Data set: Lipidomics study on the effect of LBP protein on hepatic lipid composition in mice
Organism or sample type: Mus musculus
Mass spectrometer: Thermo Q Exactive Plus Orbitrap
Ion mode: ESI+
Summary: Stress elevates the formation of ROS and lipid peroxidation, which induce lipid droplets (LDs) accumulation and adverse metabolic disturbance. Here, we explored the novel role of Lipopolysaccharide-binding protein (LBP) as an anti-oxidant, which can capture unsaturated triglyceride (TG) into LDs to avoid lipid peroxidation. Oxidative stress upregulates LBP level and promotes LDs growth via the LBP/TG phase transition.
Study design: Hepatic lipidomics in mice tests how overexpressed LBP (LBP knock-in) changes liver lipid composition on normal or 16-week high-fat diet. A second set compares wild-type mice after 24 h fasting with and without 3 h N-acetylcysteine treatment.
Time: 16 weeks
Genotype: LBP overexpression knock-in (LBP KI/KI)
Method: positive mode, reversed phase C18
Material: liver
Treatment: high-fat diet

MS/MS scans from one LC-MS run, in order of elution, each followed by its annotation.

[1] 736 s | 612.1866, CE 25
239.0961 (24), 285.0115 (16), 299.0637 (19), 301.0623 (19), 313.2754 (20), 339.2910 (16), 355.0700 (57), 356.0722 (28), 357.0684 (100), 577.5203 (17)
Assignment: No confident match or formula.

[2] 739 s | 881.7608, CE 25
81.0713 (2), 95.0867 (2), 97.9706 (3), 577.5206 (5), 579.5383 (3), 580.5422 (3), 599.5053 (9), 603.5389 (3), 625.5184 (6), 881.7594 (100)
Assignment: Likely formula C55H102O6 ([M+Na]+, ion C55H102NaO6+). Likely class: Glycerolipids. Estimated probability 0.96.

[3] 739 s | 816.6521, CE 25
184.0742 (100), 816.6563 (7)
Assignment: Likely formula C46H90NO8P ([M+H]+, ion C46H91NO8P+). Likely class: Glycerophospholipids. Estimated probability 0.99.

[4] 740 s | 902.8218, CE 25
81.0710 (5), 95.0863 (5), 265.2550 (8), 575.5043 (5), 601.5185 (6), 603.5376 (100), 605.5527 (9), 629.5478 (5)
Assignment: triacylglycerol; TG 54:3; C57H104O6; [M+NH4]+. Only the total of carbons and double bonds is known.

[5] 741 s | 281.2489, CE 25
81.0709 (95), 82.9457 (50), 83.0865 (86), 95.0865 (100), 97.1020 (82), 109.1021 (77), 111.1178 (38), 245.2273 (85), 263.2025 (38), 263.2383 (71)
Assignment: The ion is C18H33O2+. Likely class: Fatty Acyls. Estimated probability 1.00.
